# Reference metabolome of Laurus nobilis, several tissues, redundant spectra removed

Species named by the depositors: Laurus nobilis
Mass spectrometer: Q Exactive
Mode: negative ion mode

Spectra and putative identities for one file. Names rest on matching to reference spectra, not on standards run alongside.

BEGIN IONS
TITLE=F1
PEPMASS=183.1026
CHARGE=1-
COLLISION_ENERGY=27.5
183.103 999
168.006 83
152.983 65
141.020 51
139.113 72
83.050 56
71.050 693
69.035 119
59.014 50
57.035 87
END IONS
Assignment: The ion is C10H15O3-.
Peak formulas, by exact mass: 183.103 C10H15O3- precursor; 139.113 C9H15O- (loss of CO2); 83.050 C5H7O-; 71.050 C4H7O-; 69.035 C4H5O-; 59.014 C2H3O2-; 57.035 C3H5O-

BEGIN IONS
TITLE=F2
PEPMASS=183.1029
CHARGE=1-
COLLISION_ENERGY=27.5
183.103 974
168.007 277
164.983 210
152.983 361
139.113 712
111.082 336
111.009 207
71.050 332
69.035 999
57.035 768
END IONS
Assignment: The ion is C10H15O3-.
Peak formulas, by exact mass: 183.103 C10H15O3- precursor; 139.113 C9H15O- (loss of CO2); 111.082 C7H11O- (loss of C3H4O2); 111.009 C5H3O3- (loss of C5H12); 71.050 C4H7O-; 69.035 C4H5O-; 57.035 C3H5O-

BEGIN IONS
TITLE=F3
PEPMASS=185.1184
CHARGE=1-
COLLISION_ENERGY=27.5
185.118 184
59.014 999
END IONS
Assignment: C10H17O3-; most likely C10H18O3 as [M-H]-. No structure assigned.
Peak formulas, by exact mass: 185.118 C10H17O3- precursor; 59.014 C2H3O2-

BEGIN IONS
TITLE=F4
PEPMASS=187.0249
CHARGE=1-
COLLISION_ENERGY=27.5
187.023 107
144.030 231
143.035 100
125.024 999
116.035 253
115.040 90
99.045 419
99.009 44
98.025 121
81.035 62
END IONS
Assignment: C7H7O6-; most likely C7H8O6 as [M-H]-. No structure assigned.
Peak formulas, by exact mass: 187.023 C7H7O6- precursor; 143.035 C6H7O4- (loss of CO2); 125.024 C6H5O3- (loss of CH2O3); 115.040 C5H7O3- (loss of C2O3); 99.045 C5H7O2- (loss of C2O4); 99.009 C4H3O3- (loss of C3H4O3); 81.035 C5H5O-

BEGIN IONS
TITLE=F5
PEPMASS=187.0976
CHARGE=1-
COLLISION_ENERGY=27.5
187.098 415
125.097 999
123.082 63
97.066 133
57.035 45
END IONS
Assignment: [M-H]-, C9H16O4, O=C(O)CCCCCCCC(=O)O, Azelaic acid [level 2]. (Fatty Acyls).
Peak formulas, by exact mass: 187.098 C9H15O4- precursor; 125.097 C8H13O- (loss of CH2O3); 123.082 C8H11O- (loss of CH2O2 + H2O); 97.066 C6H9O- (loss of C3H6O3); 57.035 C3H5O-

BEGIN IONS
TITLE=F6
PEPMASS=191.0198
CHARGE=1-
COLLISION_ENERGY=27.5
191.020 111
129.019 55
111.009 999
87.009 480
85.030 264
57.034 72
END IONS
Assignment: C6H8O7, seen as [M-H]-. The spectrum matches Citric acid, O=C(O)CC(O)(CC(=O)O)C(=O)O (MSI level 2). Belongs to Organic acids and derivatives > Carboxylic acids and derivatives.
Peak formulas, by exact mass: 191.020 C6H7O7- precursor; 129.019 C5H5O4- (loss of CH2O3); 111.009 C5H3O3- (loss of CH4O4); 87.009 C3H3O3-; 85.030 C4H5O2-; 57.034 C3H5O-

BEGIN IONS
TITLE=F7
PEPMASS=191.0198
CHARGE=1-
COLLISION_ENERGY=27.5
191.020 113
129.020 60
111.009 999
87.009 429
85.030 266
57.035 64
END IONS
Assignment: Putatively Citric acid (C6H8O7, [M-H]-): O=C(O)CC(O)(CC(=O)O)C(=O)O. Belongs to Organic acids and derivatives > Carboxylic acids and derivatives.
Peak formulas, by exact mass: 191.020 C6H7O7- precursor; 129.020 C5H5O4- (loss of CH2O3); 111.009 C5H3O3- (loss of CH4O4); 87.009 C3H3O3-; 85.030 C4H5O2-; 57.035 C3H5O-

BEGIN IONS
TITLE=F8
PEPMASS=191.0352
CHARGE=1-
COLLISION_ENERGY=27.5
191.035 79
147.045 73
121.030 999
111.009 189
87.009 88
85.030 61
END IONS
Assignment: C10H7O4-; most likely C10H8O4 as [M-H]-. No structure assigned.
Peak formulas, by exact mass: 191.035 C10H7O4- precursor; 147.045 C9H7O2- (loss of CO2); 121.030 C7H5O2- (loss of C3H2O2); 111.009 C5H3O3- (loss of C5H4O); 87.009 C3H3O3-

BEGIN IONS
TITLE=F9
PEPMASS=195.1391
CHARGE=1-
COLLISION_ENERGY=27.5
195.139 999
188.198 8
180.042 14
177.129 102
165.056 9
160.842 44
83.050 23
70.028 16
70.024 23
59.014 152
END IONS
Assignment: The ion is C12H19O2-.
Peak formulas, by exact mass: 195.139 C12H19O2- precursor; 177.129 C12H17O- (loss of H2O); 83.050 C5H7O-; 59.014 C2H3O2-

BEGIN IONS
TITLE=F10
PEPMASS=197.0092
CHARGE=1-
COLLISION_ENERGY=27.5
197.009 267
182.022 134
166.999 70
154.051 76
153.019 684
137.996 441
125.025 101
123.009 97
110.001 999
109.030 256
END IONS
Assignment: C8H5O6-; most likely C8H6O6 as [M-H]-. No structure assigned.
Peak formulas, by exact mass: 197.009 C8H5O6- precursor; 153.019 C7H5O4- (loss of CO2); 125.025 C6H5O3- (loss of C2O3); 109.030 C6H5O2- (loss of C2O4)

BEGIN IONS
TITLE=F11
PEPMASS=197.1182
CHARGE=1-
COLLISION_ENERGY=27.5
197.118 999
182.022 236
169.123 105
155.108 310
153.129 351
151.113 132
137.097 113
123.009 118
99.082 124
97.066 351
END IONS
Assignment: The ion is C11H17O3-.
Peak formulas, by exact mass: 197.118 C11H17O3- precursor; 169.123 C10H17O2- (loss of CO); 155.108 C9H15O2- (loss of C2H2O); 153.129 C10H17O- (loss of CO2); 151.113 C10H15O- (loss of CH2O2); 137.097 C9H13O- (loss of C2H4O2); 99.082 C6H11O- (loss of C5H6O2); 97.066 C6H9O-

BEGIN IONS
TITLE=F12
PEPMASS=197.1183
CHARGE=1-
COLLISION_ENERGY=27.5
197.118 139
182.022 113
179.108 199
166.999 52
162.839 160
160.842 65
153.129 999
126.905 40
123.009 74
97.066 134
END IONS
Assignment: The ion is C11H17O3-.
Peak formulas, by exact mass: 197.118 C11H17O3- precursor; 179.108 C11H15O2- (loss of H2O); 153.129 C10H17O- (loss of CO2); 97.066 C6H9O-

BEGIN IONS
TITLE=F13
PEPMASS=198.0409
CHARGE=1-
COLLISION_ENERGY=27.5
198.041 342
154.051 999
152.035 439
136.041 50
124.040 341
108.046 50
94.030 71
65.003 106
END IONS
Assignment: The ion is C8H8NO5-. Likely class: Pyridines and derivatives.
Peak formulas, by exact mass: 198.041 C8H8NO5- precursor; 154.051 C7H8NO3- (loss of CO2); 152.035 C7H6NO3- (loss of CH2O2); 136.041 C7H6NO2- (loss of CH2O3); 124.040 C6H6NO2- (loss of C2H2O3); 108.046 C6H6NO- (loss of C2H2O4); 94.030 C5H4NO-; 65.003 C4HO-

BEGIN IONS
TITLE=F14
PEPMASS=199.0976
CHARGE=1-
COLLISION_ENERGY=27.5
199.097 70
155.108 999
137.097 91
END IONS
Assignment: C10H15O4-; most likely C10H16O4 as [M-H]-. No structure assigned.
Peak formulas, by exact mass: 199.097 C10H15O4- precursor; 155.108 C9H15O2- (loss of CO2); 137.097 C9H13O- (loss of CH2O3)
Ranked candidates for C10H16O4 [M-H]-: 2,7-dimethyloct-4-enedioic acid, CC(CC=CCC(C)C(=O)O)C(=O)O, p=11%; 2,6R-Dimethyl-2E-octen-1,8-dioic acid, CC(=CCCC(C)CC(=O)O)C(=O)O, p=7%; none of these, p=82%

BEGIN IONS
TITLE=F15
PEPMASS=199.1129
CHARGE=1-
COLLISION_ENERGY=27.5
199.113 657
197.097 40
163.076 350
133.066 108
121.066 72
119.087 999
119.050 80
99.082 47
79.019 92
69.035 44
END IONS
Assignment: C14H15O-; most likely C14H16O as [M-H]-. No structure assigned.
Peak formulas, by exact mass: 199.113 C14H15O- precursor; 133.066 C9H9O- (loss of C5H6); 121.066 C8H9O- (loss of C6H6); 119.087 C9H11- (loss of C5H4O); 119.050 C8H7O- (loss of C6H8); 99.082 C6H11O-; 79.019 C5H3O-; 69.035 C4H5O-

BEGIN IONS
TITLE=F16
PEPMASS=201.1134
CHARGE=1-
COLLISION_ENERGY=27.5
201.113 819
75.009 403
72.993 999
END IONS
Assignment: C10H17O4-; most likely C10H18O4 as [M-H]-. No structure assigned.
Peak formulas, by exact mass: 201.113 C10H17O4- precursor; 75.009 C2H3O3-; 72.993 C2HO3-

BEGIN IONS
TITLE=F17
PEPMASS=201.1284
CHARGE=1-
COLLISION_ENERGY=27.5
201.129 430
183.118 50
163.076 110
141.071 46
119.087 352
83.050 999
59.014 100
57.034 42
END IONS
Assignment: C14H17O-; most likely C14H18O as [M-H]-. No structure assigned.
Peak formulas, by exact mass: 201.129 C14H17O- precursor; 183.118 C14H15- (loss of H2O); 141.071 C11H9- (loss of C3H8O); 119.087 C9H11- (loss of C5H6O); 83.050 C5H7O-; 57.034 C3H5O-

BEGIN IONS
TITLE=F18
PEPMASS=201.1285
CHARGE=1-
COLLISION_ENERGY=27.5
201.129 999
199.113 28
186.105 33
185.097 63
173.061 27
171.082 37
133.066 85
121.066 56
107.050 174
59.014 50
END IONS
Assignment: C14H17O-; most likely C14H18O as [M-H]-. No structure assigned.
Peak formulas, by exact mass: 201.129 C14H17O- precursor; 186.105 C13H14O-•; 185.097 C13H13O- (loss of CH4); 171.082 C12H11O- (loss of C2H6); 133.066 C9H9O- (loss of C5H8); 121.066 C8H9O- (loss of C6H8); 107.050 C7H7O- (loss of C7H10)

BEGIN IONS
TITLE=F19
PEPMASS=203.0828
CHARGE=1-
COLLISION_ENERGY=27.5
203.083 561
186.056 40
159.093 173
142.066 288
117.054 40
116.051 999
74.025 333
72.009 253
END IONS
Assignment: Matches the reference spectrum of Tryptophan. Formula C11H12N2O2, ion [M-H]-, structure NC(Cc1c[nH]c2ccccc12)C(=O)O. Compound class: Indoles and derivatives.
Peak formulas, by exact mass: 203.083 C11H11N2O2- precursor; 186.056 C11H8NO2- (loss of NH3); 159.093 C10H11N2- (loss of CO2); 142.066 C10H8N- (loss of CH3NO2); 116.051 C8H6N- (*c1c[nH]c2ccccc12); 74.025 C2H4NO2- glycinate; 72.009 C2H2NO2-

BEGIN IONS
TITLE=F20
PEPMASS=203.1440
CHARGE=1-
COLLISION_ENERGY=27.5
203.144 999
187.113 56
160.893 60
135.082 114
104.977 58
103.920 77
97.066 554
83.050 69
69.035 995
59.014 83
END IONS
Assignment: C14H19O-; most likely C14H20O as [M-H]-. No structure assigned.
Peak formulas, by exact mass: 203.144 C14H19O- precursor; 187.113 C13H15O- (loss of CH4); 135.082 C9H11O- (loss of C5H8); 97.066 C6H9O-; 83.050 C5H7O-; 69.035 C4H5O-
